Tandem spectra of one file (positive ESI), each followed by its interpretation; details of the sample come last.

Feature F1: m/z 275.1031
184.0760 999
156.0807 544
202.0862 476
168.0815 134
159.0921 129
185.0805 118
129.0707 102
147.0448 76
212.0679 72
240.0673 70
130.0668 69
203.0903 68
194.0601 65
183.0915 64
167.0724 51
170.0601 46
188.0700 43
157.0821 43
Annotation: Best formula C14H14N2O4 as [M+H]+; not identified further. It comes off at 3.0 min.
Peaks:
  202.0862: C12H12NO2+ loss of C2H3NO2
  194.0601: C13H8NO+ loss of CH7NO3
  184.0760: C12H10NO+ loss of C2H5NO3
  183.0915: C12H11N2+ loss of C2H4O4
  170.0601: C11H8NO+
  168.0815: C12H10N+
  159.0921: C10H11N2+
  156.0807: C11H10N+
  147.0448: C9H7O2+
  129.0707: C10H9+

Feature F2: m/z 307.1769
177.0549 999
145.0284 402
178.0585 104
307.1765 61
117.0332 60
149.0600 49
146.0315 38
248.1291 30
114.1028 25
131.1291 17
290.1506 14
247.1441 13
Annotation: [M+H]+ of Feruloyl agmatine (C15H22N4O3); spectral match. COc1cc(C=CC(=O)NCCCCN=C(N)N)ccc1O. Compound class: Phenylpropanoids and polyketides > Cinnamic acids and derivatives. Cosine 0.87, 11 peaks. It comes off at 3.2 min.
Peaks:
  307.1765: precursor
  290.1506: C15H20N3O3+ loss of NH3
  248.1291: C14H18NO3+ from *CCCCNC(=O)C=Cc1ccc(O)c(OC)c1
  247.1441: C14H19N2O2+ loss of CH4N2O
  177.0549: C10H9O3+ feruloyl acylium
  149.0600: C9H9O2+ from *C=Cc1ccc(O)c(OC)c1
  145.0284: C9H5O2+
  131.1291: C5H15N4+ from *NCCCCN=C(N)N
  117.0332: C8H5O+
  114.1028: C5H12N3+ from *CCCCN=C(N)N

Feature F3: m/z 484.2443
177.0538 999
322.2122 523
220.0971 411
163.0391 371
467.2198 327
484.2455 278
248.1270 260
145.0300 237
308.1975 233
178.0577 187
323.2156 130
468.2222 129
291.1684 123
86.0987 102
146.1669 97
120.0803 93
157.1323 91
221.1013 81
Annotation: The ion is C26H34N3O6+. Confidence 1.00. It comes off at 3.8 min.
Peaks:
  484.2455: precursor
  467.2198: C26H31N2O6+ loss of NH3
  322.2122: C17H28N3O3+
  308.1975: C16H26N3O3+
  220.0971: C12H14NO3+
  177.0538: C8H7N3O2+•
  163.0391: C9H7O3+
  120.0803: C8H10N+

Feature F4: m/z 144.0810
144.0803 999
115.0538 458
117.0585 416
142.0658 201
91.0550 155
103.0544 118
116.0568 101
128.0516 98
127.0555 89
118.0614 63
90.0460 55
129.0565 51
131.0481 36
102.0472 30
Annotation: The ion is C10H10N+. Likely class: Indoles and derivatives. Confidence 1.00. It comes off at 3.8 min.
Peaks:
  144.0803: precursor
  127.0555: C10H7+ loss of NH3
  117.0585: C8H7N+•
  115.0538: C9H7+ loss of CH3N
  103.0544: C8H7+ loss of C2H3N
  91.0550: C7H7+ loss of C3H3N
  90.0460: C7H6+•

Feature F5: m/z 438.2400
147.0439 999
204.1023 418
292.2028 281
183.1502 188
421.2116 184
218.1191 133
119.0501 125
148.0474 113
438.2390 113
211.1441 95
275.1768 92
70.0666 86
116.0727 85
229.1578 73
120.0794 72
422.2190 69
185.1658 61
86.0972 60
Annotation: The ion is C25H32N3O4+. Confidence 1.00. It comes off at 3.9 min.
Peaks:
  438.2390: precursor
  421.2116: C25H29N2O4+ loss of NH3
  292.2028: C16H26N3O2+
  275.1768: C16H23N2O2+
  211.1441: C11H19N2O2+
  204.1023: C12H14NO2+
  185.1658: C10H21N2O+
  183.1502: C10H19N2O+
  147.0439: C9H7O2+
  119.0501: C8H7O+
  86.0972: C5H12N+

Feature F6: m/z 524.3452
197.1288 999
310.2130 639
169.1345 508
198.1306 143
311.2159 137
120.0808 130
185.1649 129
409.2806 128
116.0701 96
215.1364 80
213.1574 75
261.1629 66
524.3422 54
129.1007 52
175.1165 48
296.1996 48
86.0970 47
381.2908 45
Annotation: Likely formula C26H45N5O6 ([M+H]+, ion C26H46N5O6+). Likely class: Polypeptides. Confidence 0.95. It comes off at 3.9 min.
Chance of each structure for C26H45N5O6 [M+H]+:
  CC(C)CC(NC(=O)C(N)C(C)C)C(=O)N1CCCC1C(=O)NC(C(=O)N1CCCC1C(=O)O)C(C)C (0.45)
  CCC(C)C(NC(=O)C(N)C(C)C)C(=O)N1CCCC1C(=O)NC(C(=O)N1CCCC1C(=O)O)C(C)C (in silico) (0.05)
  none of these (0.50)
Peaks:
  524.3422: precursor
  409.2806: C21H37N4O4+
  381.2908: C25H37N2O+
  310.2130: C16H28N3O3+
  197.1288: C10H17N2O2+
  185.1649: C10H21N2O+
  169.1345: C9H17N2O+
  120.0808: C8H10N+
  116.0701: C5H10NO2+
  86.0970: C5H12N+

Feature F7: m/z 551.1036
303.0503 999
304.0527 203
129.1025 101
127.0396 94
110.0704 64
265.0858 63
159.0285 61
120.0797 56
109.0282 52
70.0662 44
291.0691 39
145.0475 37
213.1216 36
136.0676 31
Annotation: Neutral formula C24H22O15 ([M+H]+); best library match Quercetin 3-O-malonylglucoside, SMILES O=C(O)CC(=O)OCC1OC(Oc2c(-c3ccc(O)c(O)c3)oc3cc(O)cc(O)c3c2=O)C(O)C(O)C1O. Regioisomers cannot be ruled out by MS2. (Flavonoids). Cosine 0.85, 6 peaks. It comes off at 3.9 min.
Peaks:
  303.0503: C15H11O7+
  159.0285: C6H7O5+
  127.0396: C6H7O3+
  109.0282: C6H5O2+

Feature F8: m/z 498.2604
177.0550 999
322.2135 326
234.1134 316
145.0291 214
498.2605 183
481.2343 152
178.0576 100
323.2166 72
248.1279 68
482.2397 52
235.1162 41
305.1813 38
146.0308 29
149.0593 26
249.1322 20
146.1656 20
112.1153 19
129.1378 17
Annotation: The ion is C27H36N3O6+. Likely class: Phenols. Confidence 1.00. It comes off at 4.0 min.
Peaks:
  498.2605: precursor
  481.2343: C27H33N2O6+ loss of NH3
  322.2135: C17H28N3O3+
  248.1279: C14H18NO3+
  234.1134: C13H16NO3+
  177.0550: C10H9O3+
  145.0291: C9H5O2+

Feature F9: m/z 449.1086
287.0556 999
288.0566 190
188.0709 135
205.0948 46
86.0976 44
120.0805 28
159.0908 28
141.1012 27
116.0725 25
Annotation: The ion is C21H21O11+. Likely class: Flavonoids. Confidence 1.00. It comes off at 4.0 min.
Peaks:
  287.0556: C15H11O6+

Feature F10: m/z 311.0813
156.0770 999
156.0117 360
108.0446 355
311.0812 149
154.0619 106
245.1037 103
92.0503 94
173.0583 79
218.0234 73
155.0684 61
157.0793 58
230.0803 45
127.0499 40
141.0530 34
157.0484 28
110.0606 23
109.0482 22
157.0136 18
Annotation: The ion is C12H15N4O4S+. Confidence 1.00. It comes off at 4.3 min.
Peaks:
  311.0812: precursor
  245.1037: C12H13N4O2+ loss of H2O2S
  218.0234: C6H8N3O4S+ loss of C6H7N
  156.0770: C6H10N3O2+
  156.0117: C6H6NO2S+
  154.0619: C6H8N3O2+
  108.0446: C6H6NO+
  92.0503: C6H6N+

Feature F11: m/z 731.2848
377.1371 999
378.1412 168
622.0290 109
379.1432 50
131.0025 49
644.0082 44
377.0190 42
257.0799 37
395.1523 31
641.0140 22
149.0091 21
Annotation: The ion is C42H44NaO10+. Confidence 0.94. It comes off at 5.5 min.
Peaks:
  377.1371: C21H22NaO5+

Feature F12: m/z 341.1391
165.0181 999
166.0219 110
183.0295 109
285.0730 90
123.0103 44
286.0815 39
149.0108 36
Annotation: [M+H]+ of 6-Prenylnaringenin (C20H20O5); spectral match. CC(C)=CCc1c(O)cc2c(c1O)C(=O)CC(c1ccc(O)cc1)O2 Alternative with the same formula: 8-Prenylnaringenin (CC(C)=CCc1c(O)cc(O)c2c1OC(c1ccc(O)cc1)CC2=O). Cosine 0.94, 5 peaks. It comes off at 6.5 min.
Peaks:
  183.0295: C8H7O5+
  165.0181: C8H5O4+

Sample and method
Source given for the study: food metagenome
MS platform: maXis
Run details: beverage category: ale; material: Saint Archer Blonde Ale; 4.8% alc/vol; method: C18 RP-UHPLC, positive mode, Bruker maXis Impact; extract: ethanol extraction
Title: GFOP beverage
